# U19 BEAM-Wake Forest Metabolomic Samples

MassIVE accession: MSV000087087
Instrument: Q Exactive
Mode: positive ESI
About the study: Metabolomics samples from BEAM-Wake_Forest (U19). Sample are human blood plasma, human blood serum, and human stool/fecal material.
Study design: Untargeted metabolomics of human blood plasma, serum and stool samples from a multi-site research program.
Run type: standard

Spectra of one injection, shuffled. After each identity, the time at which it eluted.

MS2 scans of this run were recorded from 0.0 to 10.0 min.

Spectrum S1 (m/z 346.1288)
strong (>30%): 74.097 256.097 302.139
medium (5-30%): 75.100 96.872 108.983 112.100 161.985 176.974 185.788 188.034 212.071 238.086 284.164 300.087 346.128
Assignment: Ion formula probably C18H20NO6+. (p = 0.73). Elutes at 2.4 min.
Assigned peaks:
  m/z 346.128 C18H20NO6+ precursor
  m/z 302.139 C17H20NO4+ (loss of CO2)
  m/z 300.087 C16H14NO5+ (loss of C2H6O)
  m/z 256.097 C15H14NO3+ (loss of C3H6O3)
  m/z 238.086 C15H12NO2+ (loss of C3H8O4)
  m/z 212.071 C13H10NO2+ (loss of C5H10O4)
  m/z 188.034 C10H6NO3+ (loss of C8H14O3)
  m/z 74.097 C4H12N+

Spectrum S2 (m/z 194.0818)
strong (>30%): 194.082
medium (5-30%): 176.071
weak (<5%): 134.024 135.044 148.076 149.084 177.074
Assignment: Likely formula C10H11NO3 ([M+H]+, ion C10H12NO3+). (p = 0.73). Elutes at 0.3 min.
Assigned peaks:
  m/z 194.082 C10H12NO3+ precursor
  m/z 176.071 C10H10NO2+ (loss of H2O)
  m/z 149.084 C9H11NO+•
  m/z 148.076 C9H10NO+ (loss of CH2O2)
  m/z 135.044 C8H7O2+ (loss of C2H5NO)
  m/z 134.024 C7H4NO2+ (loss of C3H8O)

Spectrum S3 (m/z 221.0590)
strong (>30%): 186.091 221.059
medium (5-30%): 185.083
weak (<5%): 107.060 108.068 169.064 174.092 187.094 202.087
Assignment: Likely formula C10H9ClN4 ([M+H]+, ion C10H10ClN4+). (p = 0.98). Elutes at 0.7 min.
Assigned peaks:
  m/z 221.059 C10H10ClN4+ precursor
  m/z 186.091 C10H10N4+•
  m/z 185.083 C10H9N4+ (loss of HCl)
Chance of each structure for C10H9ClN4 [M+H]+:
  4-N-(6-chloropyridazin-3-yl)benzene-1,4-diamine, Nc1ccc(Nc2ccc(Cl)nn2)cc1 0.16
  4-N-(5-chloropyrimidin-2-yl)benzene-1,4-diamine, Nc1ccc(Nc2ncc(Cl)cn2)cc1 0.04
  Nc1ccc(Nc2nccc(Cl)n2)cc1 (in silico) 0.03
  other 0.77

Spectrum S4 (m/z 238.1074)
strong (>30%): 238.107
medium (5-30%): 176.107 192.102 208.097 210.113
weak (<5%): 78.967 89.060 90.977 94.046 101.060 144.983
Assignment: The ion is C12H16NO4+. (p = 0.98). Elutes at 0.4 min.
Assigned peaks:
  m/z 238.107 C12H16NO4+ precursor
  m/z 210.113 C11H16NO3+ (loss of CO)
  m/z 208.097 C11H14NO3+ (loss of CH2O)
  m/z 192.102 C11H14NO2+ (loss of CH2O2)
  m/z 176.107 C11H14NO+ (loss of CH2O3)
  m/z 101.060 C5H9O2+ (loss of C7H7NO2)
  m/z 89.060 C4H9O2+ (loss of C8H7NO2)

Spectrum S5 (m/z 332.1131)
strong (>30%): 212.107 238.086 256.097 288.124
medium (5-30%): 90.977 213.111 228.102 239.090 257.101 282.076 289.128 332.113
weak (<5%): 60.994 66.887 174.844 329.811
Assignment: Likely formula C17H17NO6 ([M+H]+, ion C17H18NO6+). (p = 0.89). Elutes at 1.2 min.
Assigned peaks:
  m/z 332.113 C17H18NO6+ precursor
  m/z 288.124 C16H18NO4+ (loss of CO2)
  m/z 282.076 C16H12NO4+ (loss of CH6O2)
  m/z 256.097 C15H14NO3+ (loss of C2H4O3)
  m/z 238.086 C15H12NO2+ (loss of C2H6O4)
  m/z 228.102 C14H14NO2+ (loss of C3H4O4)
  m/z 212.107 C14H14NO+ (loss of C3H4O5)
Chance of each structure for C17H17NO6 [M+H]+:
  COC(=O)c1ccccc1C1C(C(=O)O)=C(C)N=C(C)C1C(=O)O (in silico) 0.14
  other 0.86

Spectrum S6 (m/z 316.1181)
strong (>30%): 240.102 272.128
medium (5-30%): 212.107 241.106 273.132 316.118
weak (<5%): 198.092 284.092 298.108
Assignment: Ion formula probably C17H18NO5+. (p = 0.52). Elutes at 2.2 min.
Assigned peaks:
  m/z 316.118 C17H18NO5+ precursor
  m/z 272.128 C16H18NO3+ (loss of CO2)
  m/z 240.102 C15H14NO2+ (loss of C2H4O3)
  m/z 212.107 C14H14NO+ (loss of C3H4O4)
  m/z 198.092 C13H12NO+ (loss of C4H6O4)

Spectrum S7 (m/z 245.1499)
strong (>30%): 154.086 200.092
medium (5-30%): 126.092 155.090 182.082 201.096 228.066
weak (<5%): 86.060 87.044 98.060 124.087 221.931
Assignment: The ion is C11H21N2O4+. (p = 0.99). Elutes at 0.6 min.
Assigned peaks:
  m/z 200.092 C9H14NO4+ (loss of C2H7N)
  m/z 182.082 C9H12NO3+ (loss of C2H9NO)
  m/z 154.086 C8H12NO2+ (loss of C3H9NO2)
  m/z 126.092 C7H12NO+ (loss of C4H9NO3)

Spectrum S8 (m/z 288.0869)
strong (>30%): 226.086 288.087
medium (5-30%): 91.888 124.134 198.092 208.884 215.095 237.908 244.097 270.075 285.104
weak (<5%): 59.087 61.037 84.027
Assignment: The ion is C15H14NO5+. (p = 0.94). Elutes at 0.3 min.
Assigned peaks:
  m/z 288.087 C15H14NO5+ precursor
  m/z 244.097 C14H14NO3+ (loss of CO2)
  m/z 226.086 C14H12NO2+ (loss of CH2O3)
  m/z 215.095 C13H13NO2+•
  m/z 198.092 C13H12NO+ (loss of C2H2O4)

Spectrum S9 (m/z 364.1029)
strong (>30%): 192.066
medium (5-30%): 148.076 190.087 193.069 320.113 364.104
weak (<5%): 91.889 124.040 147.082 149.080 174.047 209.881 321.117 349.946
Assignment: The ion is best explained as C17H18NO8+. Elutes at 0.4 min.
Assigned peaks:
  m/z 364.104 C17H18NO8+ precursor
  m/z 320.113 C16H18NO6+ (loss of CO2)
  m/z 192.066 C10H10NO3+ (loss of C7H8O5)
  m/z 190.087 C11H12NO2+ (loss of C6H6O6)

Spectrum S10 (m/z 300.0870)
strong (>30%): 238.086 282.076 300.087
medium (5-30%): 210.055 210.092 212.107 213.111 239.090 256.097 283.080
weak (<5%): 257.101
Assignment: Likely formula C16H13NO5 ([M+H]+, ion C16H14NO5+). (p = 0.91). Elutes at 0.8 min.
Assigned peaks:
  m/z 300.087 C16H14NO5+ precursor
  m/z 282.076 C16H12NO4+ (loss of H2O)
  m/z 256.097 C15H14NO3+ (loss of CO2)
  m/z 238.086 C15H12NO2+ (loss of CH2O3)
  m/z 212.107 C14H14NO+ (loss of C2O4)
  m/z 210.092 C14H12NO+ (loss of C2H2O4)
  m/z 210.055 C13H8NO2+ (loss of C3H6O3)

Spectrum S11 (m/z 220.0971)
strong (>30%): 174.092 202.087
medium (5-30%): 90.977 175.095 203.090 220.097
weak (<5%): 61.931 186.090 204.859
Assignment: The ion is C12H14NO3+. (p = 1.00). Elutes at 0.7 min.
Assigned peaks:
  m/z 220.097 C12H14NO3+ precursor
  m/z 202.087 C12H12NO2+ (loss of H2O)
  m/z 174.092 C11H12NO+ (loss of CH2O2)

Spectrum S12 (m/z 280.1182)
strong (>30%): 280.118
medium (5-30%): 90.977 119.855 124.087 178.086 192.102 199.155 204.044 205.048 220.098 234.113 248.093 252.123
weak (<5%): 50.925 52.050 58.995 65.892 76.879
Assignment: The ion is C14H18NO5+. (p = 0.91). Elutes at 2.3 min.
Assigned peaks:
  m/z 280.118 C14H18NO5+ precursor
  m/z 252.123 C13H18NO4+ (loss of CO)
  m/z 248.093 C13H14NO4+ (loss of CH4O)
  m/z 234.113 C13H16NO3+ (loss of CH2O2)
  m/z 220.098 C12H14NO3+ (loss of C2H4O2)
  m/z 192.102 C11H14NO2+ (loss of C3H4O3)
  m/z 178.086 C10H12NO2+ (loss of C4H6O3)
Chance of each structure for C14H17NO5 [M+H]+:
  COc1cc(OC)c2c(c1)N(C)C(=O)CC2CC(=O)O 0.14
  COc1cc2c(cc1OC)N(C)C(=O)CC2CC(=O)O 0.07
  COc1ccc(OC)c2c1C(CC(=O)O)CC(=O)N2C 0.07
  COc1cc(OC)c2c(c1)C(CC(=O)O)CC(=O)N2C 0.06
  other 0.66

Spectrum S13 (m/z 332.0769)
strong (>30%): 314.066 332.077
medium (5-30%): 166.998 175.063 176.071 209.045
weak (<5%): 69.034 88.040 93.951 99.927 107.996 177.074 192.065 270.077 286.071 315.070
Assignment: Likely formula C16H13NO7 ([M+H]+, ion C16H14NO7+). (p = 0.72). Elutes at 0.5 min.
Assigned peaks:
  m/z 332.077 C16H14NO7+ precursor
  m/z 314.066 C16H12NO6+ (loss of H2O)
  m/z 286.071 C15H12NO5+ (loss of CH2O2)
  m/z 270.077 C15H12NO4+ (loss of CH2O3)
  m/z 209.045 C10H9O5+ (loss of C6H5NO2)
  m/z 192.065 C10H10NO3+ (loss of C6H4O4)
  m/z 176.071 C10H10NO2+ (loss of C6H4O5)
  m/z 175.063 C10H9NO2+•
  m/z 88.040 C3H6NO2+
  m/z 69.034 C4H5O+

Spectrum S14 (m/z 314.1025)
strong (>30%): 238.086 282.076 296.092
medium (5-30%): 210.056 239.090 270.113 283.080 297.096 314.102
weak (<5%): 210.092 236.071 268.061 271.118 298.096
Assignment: Likely formula C17H15NO5 ([M+H]+, ion C17H16NO5+). (p = 0.91). Elutes at 2.0 min.
Assigned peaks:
  m/z 314.102 C17H16NO5+ precursor
  m/z 296.092 C17H14NO4+ (loss of H2O)
  m/z 282.076 C16H12NO4+ (loss of CH4O)
  m/z 270.113 C16H16NO3+ (loss of CO2)
  m/z 238.086 C15H12NO2+ (loss of C2H4O3)
  m/z 210.056 C13H8NO2+ (loss of C4H8O3)

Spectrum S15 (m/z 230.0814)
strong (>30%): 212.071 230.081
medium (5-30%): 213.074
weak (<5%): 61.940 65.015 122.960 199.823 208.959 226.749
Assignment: Likely formula C13H11NO3 ([M+H]+, ion C13H12NO3+). (p = 0.96). Elutes at 0.4 min.
Assigned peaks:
  m/z 230.081 C13H12NO3+ precursor
  m/z 212.071 C13H10NO2+ (loss of H2O)

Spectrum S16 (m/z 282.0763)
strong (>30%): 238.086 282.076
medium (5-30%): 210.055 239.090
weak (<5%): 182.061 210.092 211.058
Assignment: The ion is C16H12NO4+. (p = 0.98). Elutes at 0.8 min.
Assigned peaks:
  m/z 282.076 C16H12NO4+ precursor
  m/z 238.086 C15H12NO2+ (loss of CO2)
  m/z 210.092 C14H12NO+ (loss of C2O3)
  m/z 210.055 C13H8NO2+ (loss of C3H4O2)

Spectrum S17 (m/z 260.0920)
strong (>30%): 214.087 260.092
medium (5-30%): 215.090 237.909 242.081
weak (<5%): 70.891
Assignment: Likely formula C14H13NO4 ([M+H]+, ion C14H14NO4+). (p = 0.94). Elutes at 0.8 min.
Assigned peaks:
  m/z 260.092 C14H14NO4+ precursor
  m/z 242.081 C14H12NO3+ (loss of H2O)
  m/z 214.087 C13H12NO2+ (loss of CH2O2)

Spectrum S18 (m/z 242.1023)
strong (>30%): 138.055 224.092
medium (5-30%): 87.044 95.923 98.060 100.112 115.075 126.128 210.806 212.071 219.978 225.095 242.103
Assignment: Likely formula C11H15NO5 ([M+H]+, ion C11H16NO5+). (p = 0.72). Elutes at 2.3 min.
Assigned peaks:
  m/z 242.103 C11H16NO5+ precursor
  m/z 224.092 C11H14NO4+ (loss of H2O)
  m/z 138.055 C7H8NO2+ (loss of C4H8O3)
  m/z 126.128 C8H16N+ (loss of C3O5)
  m/z 115.075 C6H11O2+ (loss of C5H5NO3)
  m/z 98.060 C5H8NO+ (loss of C6H8O4)
  m/z 87.044 C4H7O2+ (loss of C7H9NO3)

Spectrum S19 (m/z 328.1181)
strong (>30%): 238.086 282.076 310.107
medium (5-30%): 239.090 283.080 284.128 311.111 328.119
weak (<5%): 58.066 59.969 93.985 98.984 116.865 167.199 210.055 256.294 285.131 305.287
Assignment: Likely formula C18H17NO5 ([M+H]+, ion C18H18NO5+). (p = 0.97). Elutes at 2.4 min.
Assigned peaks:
  m/z 328.119 C18H18NO5+ precursor
  m/z 310.107 C18H16NO4+ (loss of H2O)
  m/z 284.128 C17H18NO3+ (loss of CO2)
  m/z 282.076 C16H12NO4+ (loss of C2H6O)
  m/z 238.086 C15H12NO2+ (loss of C3H6O3)

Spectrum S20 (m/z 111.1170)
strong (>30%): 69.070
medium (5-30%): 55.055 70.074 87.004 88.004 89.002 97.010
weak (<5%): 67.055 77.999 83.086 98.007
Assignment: The ion is C8H15+. (p = 0.99). Elutes at 2.1 min.
Assigned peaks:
  m/z 69.070 C5H9+ (loss of C3H6)
  m/z 55.055 C4H7+ (loss of C4H8)
